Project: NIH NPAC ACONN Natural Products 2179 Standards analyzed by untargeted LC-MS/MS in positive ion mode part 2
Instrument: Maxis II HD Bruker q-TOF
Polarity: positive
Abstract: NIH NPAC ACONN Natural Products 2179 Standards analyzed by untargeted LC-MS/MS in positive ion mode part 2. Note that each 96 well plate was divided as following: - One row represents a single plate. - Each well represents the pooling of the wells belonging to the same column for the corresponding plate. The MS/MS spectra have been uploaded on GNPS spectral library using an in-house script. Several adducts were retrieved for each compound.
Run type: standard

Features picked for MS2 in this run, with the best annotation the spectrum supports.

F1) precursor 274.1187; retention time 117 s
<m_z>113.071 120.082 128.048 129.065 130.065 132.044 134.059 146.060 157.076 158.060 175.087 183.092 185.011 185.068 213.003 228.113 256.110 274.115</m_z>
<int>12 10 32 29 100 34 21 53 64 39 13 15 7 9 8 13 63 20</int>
Ion C14H16N3O3+, likely [M+H]+ of C14H15N3O3; structure open. (p = 0.94).
Possible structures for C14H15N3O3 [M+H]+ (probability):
  CC1NC(=O)C2CC3(O)c4ccccc4NC3N2C1=O 0.32
  none of these 0.68

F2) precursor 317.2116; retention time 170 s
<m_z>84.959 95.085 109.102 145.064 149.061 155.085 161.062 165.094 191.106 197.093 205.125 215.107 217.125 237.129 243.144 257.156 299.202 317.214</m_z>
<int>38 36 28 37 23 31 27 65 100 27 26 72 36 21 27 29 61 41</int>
The ion is C20H29O3+. (p = 0.99).
Possible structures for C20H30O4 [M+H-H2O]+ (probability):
  CC1(C(=O)O)CCCC2(C)C3=CCC4CC3(CCC12)CC4(O)CO 0.14
  none of these 0.86

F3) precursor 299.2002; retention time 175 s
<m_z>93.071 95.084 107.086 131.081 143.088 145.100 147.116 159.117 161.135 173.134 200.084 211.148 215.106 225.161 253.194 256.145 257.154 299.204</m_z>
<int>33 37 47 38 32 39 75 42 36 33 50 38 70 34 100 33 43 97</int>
The ion is C20H27O2+. (p = 0.96)

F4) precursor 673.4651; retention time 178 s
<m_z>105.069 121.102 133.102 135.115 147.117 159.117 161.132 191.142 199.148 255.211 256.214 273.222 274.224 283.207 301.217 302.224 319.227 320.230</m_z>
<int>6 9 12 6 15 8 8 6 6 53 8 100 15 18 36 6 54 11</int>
The ion is C40H65O8+. (p = 0.91)

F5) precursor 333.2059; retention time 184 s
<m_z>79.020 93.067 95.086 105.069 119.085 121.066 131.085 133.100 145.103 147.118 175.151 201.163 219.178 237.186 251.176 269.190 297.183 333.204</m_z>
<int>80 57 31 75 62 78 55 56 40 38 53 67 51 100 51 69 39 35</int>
The ion is C20H29O4+. (p = 0.99)

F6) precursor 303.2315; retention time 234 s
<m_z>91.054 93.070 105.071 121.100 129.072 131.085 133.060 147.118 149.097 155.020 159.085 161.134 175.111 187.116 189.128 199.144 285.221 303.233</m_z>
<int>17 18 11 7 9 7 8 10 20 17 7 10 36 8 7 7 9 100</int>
The ion is C20H31O2+. (p = 1.00).
Possible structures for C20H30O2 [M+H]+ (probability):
  Stenbolone, CC1=CC2(C)C(CCC3C2CCC2(C)C(O)CCC32)CC1=O 0.07
  C=CC1(C)CCC2=C(C1)C(=O)CC1C2(C)CCC(O)C1(C)C 0.03
  none of these 0.90

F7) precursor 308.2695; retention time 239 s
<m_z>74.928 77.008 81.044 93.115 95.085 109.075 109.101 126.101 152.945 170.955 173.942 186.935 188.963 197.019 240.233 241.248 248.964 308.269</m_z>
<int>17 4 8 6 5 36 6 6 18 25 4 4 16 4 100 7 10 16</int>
Ion C18H34N3O+, likely [M+H]+ of C18H33N3O; structure open. Likely class: Fatty Acyls. (p = 0.96).
Possible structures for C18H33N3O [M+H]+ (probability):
  N-(3-imidazol-1-ylpropyl)dodecanamide, CCCCCCCCCCCC(=O)NCCCn1ccnc1 0.14
  CCCCCCCCCCCC(=O)NCCCn1cccn1 (in silico) 0.12
  none of these 0.74

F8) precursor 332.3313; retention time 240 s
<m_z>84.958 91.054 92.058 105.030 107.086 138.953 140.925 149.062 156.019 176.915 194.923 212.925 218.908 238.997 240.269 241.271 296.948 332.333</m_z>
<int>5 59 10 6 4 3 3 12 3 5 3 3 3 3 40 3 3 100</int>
The ion is C23H42N+. Likely class: Benzene and substituted derivatives. (p = 1.00)
